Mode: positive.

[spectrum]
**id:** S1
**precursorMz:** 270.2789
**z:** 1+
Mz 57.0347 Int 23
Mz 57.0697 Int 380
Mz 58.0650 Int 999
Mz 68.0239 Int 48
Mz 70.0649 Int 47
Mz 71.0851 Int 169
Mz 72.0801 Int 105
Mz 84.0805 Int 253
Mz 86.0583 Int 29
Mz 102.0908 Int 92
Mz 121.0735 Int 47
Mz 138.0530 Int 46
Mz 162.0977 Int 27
Ion formula C17H36NO+; adduct and structure open. Confidence 1.00. RT = 378 s.
Peaks:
- m/z 102.0908 C5H12NO+ (loss of C12H24)
- m/z 84.0805 C5H10N+ (loss of C12H26O)
- m/z 72.0801 C4H10N+ (loss of C13H26O)
- m/z 71.0851 C5H11+ (loss of C12H25NO)
- m/z 70.0649 C4H8N+
- m/z 58.0650 C3H8N+
- m/z 57.0697 C4H9+

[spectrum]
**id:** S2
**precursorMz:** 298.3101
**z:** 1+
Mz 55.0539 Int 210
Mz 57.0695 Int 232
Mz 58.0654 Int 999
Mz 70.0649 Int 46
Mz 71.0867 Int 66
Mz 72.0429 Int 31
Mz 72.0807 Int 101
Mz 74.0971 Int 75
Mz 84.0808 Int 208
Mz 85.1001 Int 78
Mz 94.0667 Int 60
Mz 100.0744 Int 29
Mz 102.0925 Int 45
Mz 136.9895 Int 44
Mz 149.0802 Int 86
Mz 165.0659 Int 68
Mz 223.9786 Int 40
Ion formula C19H40NO+; adduct and structure open. Confidence 0.99. RT = 371 s.
Peaks:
- m/z 85.1001 C6H13+
- m/z 84.0808 C5H10N+
- m/z 74.0971 C4H12N+
- m/z 72.0807 C4H10N+
- m/z 70.0649 C4H8N+
- m/z 58.0654 C3H8N+
- m/z 57.0695 C4H9+
- m/z 55.0539 C4H7+
Possible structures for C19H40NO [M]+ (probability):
- dimethyl-(oxiran-2-ylmethyl)-tetradecylazanium, CCCCCCCCCCCCCC[N+](C)(C)CC1CO1: 0.13
- something else: 0.87

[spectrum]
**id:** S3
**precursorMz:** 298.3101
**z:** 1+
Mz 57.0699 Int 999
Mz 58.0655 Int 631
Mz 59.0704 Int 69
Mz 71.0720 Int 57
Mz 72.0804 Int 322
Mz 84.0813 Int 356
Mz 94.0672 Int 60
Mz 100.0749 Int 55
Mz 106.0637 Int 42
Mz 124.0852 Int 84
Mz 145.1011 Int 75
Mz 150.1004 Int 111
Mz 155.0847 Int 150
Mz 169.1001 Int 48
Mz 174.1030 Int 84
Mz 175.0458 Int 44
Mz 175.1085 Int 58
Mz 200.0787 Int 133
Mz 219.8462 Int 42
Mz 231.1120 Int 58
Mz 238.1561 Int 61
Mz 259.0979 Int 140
Ion formula C19H40NO+; adduct and structure open. Confidence 0.99. RT = 375 s.
Peaks:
- m/z 100.0749 C5H10NO+ (loss of C14H30)
- m/z 84.0813 C5H10N+
- m/z 72.0804 C4H10N+
- m/z 58.0655 C3H8N+
- m/z 57.0699 C4H9+
Possible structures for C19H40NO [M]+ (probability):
- dimethyl-(oxiran-2-ylmethyl)-tetradecylazanium, CCCCCCCCCCCCCC[N+](C)(C)CC1CO1: 0.13
- something else: 0.87

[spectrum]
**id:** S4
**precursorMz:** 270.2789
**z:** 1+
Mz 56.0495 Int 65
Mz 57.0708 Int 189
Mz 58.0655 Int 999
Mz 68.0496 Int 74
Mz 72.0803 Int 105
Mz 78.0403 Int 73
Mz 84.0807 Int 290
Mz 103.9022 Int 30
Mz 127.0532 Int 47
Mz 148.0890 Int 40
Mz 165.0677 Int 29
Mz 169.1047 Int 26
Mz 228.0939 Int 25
Ion formula C17H36NO+; adduct and structure open. Confidence 1.00. RT = 375 s.
Peaks:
- m/z 84.0807 C5H10N+ (loss of C12H26O)
- m/z 72.0803 C4H10N+ (loss of C13H26O)
- m/z 68.0496 C4H6N+
- m/z 58.0655 C3H8N+
- m/z 57.0708 C4H9+
- m/z 56.0495 C3H6N+

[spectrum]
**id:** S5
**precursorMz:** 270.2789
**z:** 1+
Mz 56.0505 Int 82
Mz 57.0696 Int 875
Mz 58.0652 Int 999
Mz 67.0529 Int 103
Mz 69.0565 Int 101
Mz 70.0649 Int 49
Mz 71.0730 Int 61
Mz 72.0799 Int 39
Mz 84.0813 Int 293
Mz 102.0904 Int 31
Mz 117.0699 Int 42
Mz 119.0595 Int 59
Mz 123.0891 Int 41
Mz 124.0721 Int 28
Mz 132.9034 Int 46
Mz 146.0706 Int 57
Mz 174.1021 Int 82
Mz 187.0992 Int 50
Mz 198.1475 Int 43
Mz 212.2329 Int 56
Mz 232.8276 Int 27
Ion formula C17H36NO+; adduct and structure open. Confidence 1.00. RT = 376 s.
Peaks:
- m/z 84.0813 C5H10N+ (loss of C12H26O)
- m/z 70.0649 C4H8N+
- m/z 58.0652 C3H8N+
- m/z 57.0696 C4H9+

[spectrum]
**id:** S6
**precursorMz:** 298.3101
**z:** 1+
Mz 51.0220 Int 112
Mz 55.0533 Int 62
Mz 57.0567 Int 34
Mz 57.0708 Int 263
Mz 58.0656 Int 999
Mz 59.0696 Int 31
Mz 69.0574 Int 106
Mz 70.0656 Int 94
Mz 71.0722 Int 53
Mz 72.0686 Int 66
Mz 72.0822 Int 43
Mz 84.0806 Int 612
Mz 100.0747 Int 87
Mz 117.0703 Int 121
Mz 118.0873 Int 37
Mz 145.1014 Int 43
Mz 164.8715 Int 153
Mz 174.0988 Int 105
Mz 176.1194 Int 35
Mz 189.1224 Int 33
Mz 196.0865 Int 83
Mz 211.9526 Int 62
Ion formula C19H40NO+; adduct and structure open. Confidence 0.99. RT = 381 s.
Peaks:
- m/z 100.0747 C5H10NO+ (loss of C14H30)
- m/z 84.0806 C5H10N+
- m/z 70.0656 C4H8N+
- m/z 58.0656 C3H8N+
- m/z 57.0708 C4H9+
- m/z 55.0533 C4H7+
- m/z 51.0220 C4H3+
Possible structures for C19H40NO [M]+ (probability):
- dimethyl-(oxiran-2-ylmethyl)-tetradecylazanium, CCCCCCCCCCCCCC[N+](C)(C)CC1CO1: 0.13
- something else: 0.87

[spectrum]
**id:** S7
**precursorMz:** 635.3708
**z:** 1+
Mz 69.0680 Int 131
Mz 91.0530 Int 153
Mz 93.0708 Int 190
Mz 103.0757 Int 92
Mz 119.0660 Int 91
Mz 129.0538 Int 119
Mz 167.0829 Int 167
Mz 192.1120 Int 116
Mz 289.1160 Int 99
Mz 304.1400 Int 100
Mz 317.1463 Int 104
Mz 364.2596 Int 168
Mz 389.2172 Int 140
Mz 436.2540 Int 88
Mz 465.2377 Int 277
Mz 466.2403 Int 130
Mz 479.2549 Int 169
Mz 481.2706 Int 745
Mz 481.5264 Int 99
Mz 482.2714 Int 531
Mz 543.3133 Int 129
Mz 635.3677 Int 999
Not annotated. RT = 372 s

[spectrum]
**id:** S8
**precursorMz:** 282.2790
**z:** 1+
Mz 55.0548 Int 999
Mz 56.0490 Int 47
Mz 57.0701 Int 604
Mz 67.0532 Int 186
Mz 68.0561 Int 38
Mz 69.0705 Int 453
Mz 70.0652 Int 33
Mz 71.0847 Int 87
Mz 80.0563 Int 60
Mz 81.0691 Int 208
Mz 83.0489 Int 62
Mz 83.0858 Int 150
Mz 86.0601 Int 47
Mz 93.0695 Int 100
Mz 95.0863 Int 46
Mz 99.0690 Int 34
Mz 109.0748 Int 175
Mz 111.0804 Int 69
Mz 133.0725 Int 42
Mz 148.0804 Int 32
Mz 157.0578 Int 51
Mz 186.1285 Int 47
Ion formula C18H36NO+; adduct and structure open. Likely class: Fatty Acyls. Confidence 1.00. RT = 377 s.
Peaks:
- m/z 111.0804 C7H11O+ (loss of C11H25N)
- m/z 95.0863 C7H11+ (loss of C11H25NO)
- m/z 93.0695 C7H9+ (loss of C11H27NO)
- m/z 86.0601 C4H8NO+ (loss of C14H28)
- m/z 83.0858 C6H11+ (loss of C12H25NO)
- m/z 83.0489 C5H7O+ (loss of C13H29N)
- m/z 81.0691 C6H9+
- m/z 71.0847 C5H11+
- m/z 69.0705 C5H9+
- m/z 57.0701 C4H9+
- m/z 56.0490 C3H6N+
- m/z 55.0548 C4H7+

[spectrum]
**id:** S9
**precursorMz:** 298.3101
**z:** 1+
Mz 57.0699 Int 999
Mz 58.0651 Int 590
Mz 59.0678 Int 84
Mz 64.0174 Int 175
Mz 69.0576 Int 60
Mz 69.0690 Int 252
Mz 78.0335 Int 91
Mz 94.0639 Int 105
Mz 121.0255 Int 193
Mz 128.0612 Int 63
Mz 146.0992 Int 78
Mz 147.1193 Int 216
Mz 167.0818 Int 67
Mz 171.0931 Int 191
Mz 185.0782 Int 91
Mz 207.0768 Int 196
Ion formula C19H40NO+; adduct and structure open. Confidence 0.91. RT = 371 s.
Peaks:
- m/z 69.0690 C5H9+
- m/z 58.0651 C3H8N+
- m/z 57.0699 C4H9+

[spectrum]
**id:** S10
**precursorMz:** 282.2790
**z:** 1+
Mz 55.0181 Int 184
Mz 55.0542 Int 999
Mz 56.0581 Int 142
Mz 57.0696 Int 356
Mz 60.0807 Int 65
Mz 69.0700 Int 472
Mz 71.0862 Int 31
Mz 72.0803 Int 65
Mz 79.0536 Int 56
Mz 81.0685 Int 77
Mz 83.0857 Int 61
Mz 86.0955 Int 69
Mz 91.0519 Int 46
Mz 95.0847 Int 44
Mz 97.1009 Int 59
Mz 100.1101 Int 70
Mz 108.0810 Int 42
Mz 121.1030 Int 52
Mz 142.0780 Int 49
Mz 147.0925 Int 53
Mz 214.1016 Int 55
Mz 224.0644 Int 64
Ion formula C18H36NO+; adduct and structure open. Likely class: Fatty Acyls. Confidence 1.00. RT = 378 s.
Peaks:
- m/z 108.0810 C7H10N+ (loss of C11H26O)
- m/z 97.1009 C7H13+ (loss of C11H23NO)
- m/z 95.0847 C7H11+ (loss of C11H25NO)
- m/z 86.0955 C5H12N+ (loss of C13H24O)
- m/z 83.0857 C6H11+ (loss of C12H25NO)
- m/z 79.0536 C6H7+
- m/z 72.0803 C4H10N+
- m/z 69.0700 C5H9+
- m/z 60.0807 C3H10N+
- m/z 57.0696 C4H9+
- m/z 55.0542 C4H7+
- m/z 55.0181 C3H3O+

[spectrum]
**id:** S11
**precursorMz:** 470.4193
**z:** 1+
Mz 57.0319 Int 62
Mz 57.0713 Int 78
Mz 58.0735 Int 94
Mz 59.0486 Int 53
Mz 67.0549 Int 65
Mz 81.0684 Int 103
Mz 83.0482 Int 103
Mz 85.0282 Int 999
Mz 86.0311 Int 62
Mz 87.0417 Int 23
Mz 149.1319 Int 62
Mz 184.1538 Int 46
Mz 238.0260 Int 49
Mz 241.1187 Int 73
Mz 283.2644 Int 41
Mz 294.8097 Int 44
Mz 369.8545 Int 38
Ion formula C28H56NO4+; adduct and structure open. Likely class: Fatty Acyls. Confidence 1.00. RT = 369 s.
Peaks:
- m/z 283.2644 C18H35O2+ (loss of C10H21NO2)
- m/z 149.1319 C11H17+
- m/z 85.0282 C4H5O2+
- m/z 83.0482 C5H7O+
- m/z 67.0549 C5H7+
- m/z 59.0486 C3H7O+

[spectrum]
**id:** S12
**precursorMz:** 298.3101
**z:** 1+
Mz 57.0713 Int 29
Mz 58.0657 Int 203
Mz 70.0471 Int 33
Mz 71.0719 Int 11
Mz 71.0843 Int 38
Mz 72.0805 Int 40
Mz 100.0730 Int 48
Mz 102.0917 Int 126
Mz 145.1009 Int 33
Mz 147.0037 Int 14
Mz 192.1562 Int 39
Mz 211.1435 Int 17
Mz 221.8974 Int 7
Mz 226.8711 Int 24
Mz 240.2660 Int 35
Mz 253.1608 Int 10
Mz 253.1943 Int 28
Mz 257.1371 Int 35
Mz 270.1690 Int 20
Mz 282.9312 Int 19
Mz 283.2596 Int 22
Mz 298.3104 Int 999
Ion formula C19H40NO+; adduct and structure open. Confidence 0.95. RT = 371 s.
Peaks:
- m/z 298.3104 C19H40NO+ precursor
- m/z 102.0917 C5H12NO+ (loss of C14H28)
- m/z 72.0805 C4H10N+
- m/z 58.0657 C3H8N+

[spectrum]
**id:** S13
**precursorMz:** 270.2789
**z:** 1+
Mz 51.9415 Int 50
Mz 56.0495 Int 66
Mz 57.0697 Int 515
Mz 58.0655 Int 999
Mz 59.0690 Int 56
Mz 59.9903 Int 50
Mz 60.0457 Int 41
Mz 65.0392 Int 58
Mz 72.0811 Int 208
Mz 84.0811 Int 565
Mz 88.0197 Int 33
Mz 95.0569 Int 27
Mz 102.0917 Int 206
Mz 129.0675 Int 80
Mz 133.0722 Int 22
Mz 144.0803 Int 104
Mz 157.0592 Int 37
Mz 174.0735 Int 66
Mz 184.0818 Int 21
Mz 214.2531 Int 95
Ion formula C17H36NO+; adduct and structure open. Confidence 1.00. RT = 371 s.
Peaks:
- m/z 214.2531 C14H32N+ (loss of C3H4O)
- m/z 102.0917 C5H12NO+ (loss of C12H24)
- m/z 84.0811 C5H10N+ (loss of C12H26O)
- m/z 72.0811 C4H10N+ (loss of C13H26O)
- m/z 65.0392 C5H5+
- m/z 58.0655 C3H8N+
- m/z 57.0697 C4H9+
- m/z 56.0495 C3H6N+

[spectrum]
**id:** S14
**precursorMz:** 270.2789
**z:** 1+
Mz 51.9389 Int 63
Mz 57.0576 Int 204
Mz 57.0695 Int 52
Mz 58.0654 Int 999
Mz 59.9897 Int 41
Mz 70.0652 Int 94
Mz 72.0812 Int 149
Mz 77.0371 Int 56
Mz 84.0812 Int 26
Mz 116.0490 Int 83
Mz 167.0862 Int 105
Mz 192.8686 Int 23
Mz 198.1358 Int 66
Ion formula C17H36NO+; adduct and structure open. Confidence 0.96. RT = 373 s.
Peaks:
- m/z 72.0812 C4H10N+ (loss of C13H26O)
- m/z 70.0652 C4H8N+
- m/z 58.0654 C3H8N+
- m/z 57.0695 C4H9+

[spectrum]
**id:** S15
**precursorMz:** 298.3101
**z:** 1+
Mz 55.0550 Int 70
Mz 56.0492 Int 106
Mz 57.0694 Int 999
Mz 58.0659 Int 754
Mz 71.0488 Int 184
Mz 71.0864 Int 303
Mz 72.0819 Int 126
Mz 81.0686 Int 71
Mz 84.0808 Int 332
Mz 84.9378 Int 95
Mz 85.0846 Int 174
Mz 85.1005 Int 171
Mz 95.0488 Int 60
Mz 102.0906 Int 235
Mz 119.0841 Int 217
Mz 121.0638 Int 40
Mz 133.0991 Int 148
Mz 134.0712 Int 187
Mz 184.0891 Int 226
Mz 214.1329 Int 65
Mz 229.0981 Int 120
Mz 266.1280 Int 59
Ion formula C19H40NO+; adduct and structure open. Confidence 0.95. RT = 376 s.
Peaks:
- m/z 102.0906 C5H12NO+ (loss of C14H28)
- m/z 85.1005 C6H13+
- m/z 84.0808 C5H10N+
- m/z 71.0864 C5H11+
- m/z 71.0488 C4H7O+
- m/z 58.0659 C3H8N+
- m/z 57.0694 C4H9+
- m/z 56.0492 C3H6N+
- m/z 55.0550 C4H7+

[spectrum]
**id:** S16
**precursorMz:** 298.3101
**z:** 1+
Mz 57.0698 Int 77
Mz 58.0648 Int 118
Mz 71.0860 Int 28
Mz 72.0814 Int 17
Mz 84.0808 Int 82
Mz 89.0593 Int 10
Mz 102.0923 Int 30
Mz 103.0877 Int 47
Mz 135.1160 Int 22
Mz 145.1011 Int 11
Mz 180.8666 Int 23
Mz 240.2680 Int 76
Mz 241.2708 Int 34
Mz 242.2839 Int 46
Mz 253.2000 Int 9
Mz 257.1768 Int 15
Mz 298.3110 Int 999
Ion formula C19H40NO+; adduct and structure open. Confidence 1.00. RT = 370 s.
Peaks:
- m/z 298.3110 C19H40NO+ precursor
- m/z 242.2839 C16H36N+ (loss of C3H4O)
- m/z 240.2680 C16H34N+ (loss of C3H6O)
- m/z 135.1160 C10H15+ (loss of C9H25NO)
- m/z 84.0808 C5H10N+
- m/z 72.0814 C4H10N+
- m/z 71.0860 C5H11+
- m/z 58.0648 C3H8N+
- m/z 57.0698 C4H9+

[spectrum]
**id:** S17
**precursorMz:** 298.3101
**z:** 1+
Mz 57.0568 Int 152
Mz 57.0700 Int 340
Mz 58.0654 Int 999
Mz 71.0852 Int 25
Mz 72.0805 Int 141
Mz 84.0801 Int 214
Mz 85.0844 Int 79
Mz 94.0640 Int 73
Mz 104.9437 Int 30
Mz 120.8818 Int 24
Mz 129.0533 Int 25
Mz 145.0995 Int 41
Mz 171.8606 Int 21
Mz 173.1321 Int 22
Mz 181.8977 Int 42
Ion formula C19H40NO+; adduct and structure open. Confidence 0.99. RT = 370 s.
Peaks:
- m/z 84.0801 C5H10N+
- m/z 72.0805 C4H10N+
- m/z 58.0654 C3H8N+
- m/z 57.0700 C4H9+
Possible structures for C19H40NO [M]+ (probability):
- dimethyl-(oxiran-2-ylmethyl)-tetradecylazanium, CCCCCCCCCCCCCC[N+](C)(C)CC1CO1: 0.13
- something else: 0.87

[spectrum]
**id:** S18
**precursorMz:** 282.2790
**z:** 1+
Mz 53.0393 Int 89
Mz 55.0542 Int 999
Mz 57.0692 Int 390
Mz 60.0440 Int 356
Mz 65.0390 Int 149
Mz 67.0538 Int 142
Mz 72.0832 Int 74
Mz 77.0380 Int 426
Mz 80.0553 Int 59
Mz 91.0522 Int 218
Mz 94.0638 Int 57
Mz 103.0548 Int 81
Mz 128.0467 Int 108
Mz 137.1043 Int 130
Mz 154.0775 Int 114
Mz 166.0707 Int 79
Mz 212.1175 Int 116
Ion formula C18H36NO+; adduct and structure open. Confidence 0.98. RT = 378 s.
Peaks:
- m/z 77.0380 C6H5+
- m/z 67.0538 C5H7+
- m/z 65.0390 C5H5+
- m/z 60.0440 C2H6NO+
- m/z 57.0692 C4H9+
- m/z 55.0542 C4H7+
- m/z 53.0393 C4H5+

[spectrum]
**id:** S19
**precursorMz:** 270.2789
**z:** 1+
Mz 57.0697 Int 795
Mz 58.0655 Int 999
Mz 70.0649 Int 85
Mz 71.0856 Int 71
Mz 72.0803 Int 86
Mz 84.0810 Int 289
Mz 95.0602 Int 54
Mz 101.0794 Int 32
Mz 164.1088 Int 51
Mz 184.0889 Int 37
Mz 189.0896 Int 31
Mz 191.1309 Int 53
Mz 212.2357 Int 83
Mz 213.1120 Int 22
Ion formula C17H36NO+; adduct and structure open. Confidence 1.00. RT = 376 s.
Peaks:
- m/z 84.0810 C5H10N+ (loss of C12H26O)
- m/z 72.0803 C4H10N+ (loss of C13H26O)
- m/z 71.0856 C5H11+ (loss of C12H25NO)
- m/z 70.0649 C4H8N+
- m/z 58.0655 C3H8N+
- m/z 57.0697 C4H9+

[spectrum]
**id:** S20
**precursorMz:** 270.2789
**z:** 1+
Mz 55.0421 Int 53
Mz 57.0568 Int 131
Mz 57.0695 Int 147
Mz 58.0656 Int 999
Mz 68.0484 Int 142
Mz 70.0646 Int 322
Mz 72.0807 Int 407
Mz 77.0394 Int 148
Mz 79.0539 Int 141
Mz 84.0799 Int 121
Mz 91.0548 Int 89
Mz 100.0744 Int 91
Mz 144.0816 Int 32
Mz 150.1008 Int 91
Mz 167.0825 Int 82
Ion formula C17H36NO+; adduct and structure open. Confidence 0.96. RT = 370 s.
Peaks:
- m/z 84.0799 C5H10N+ (loss of C12H26O)
- m/z 79.0539 C6H7+ (loss of C11H29NO)
- m/z 72.0807 C4H10N+ (loss of C13H26O)
- m/z 70.0646 C4H8N+
- m/z 58.0656 C3H8N+
- m/z 57.0695 C4H9+

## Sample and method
Organism or sample type: Tunicata
MS platform: 6545 Q-TOF LC/MS
Preparation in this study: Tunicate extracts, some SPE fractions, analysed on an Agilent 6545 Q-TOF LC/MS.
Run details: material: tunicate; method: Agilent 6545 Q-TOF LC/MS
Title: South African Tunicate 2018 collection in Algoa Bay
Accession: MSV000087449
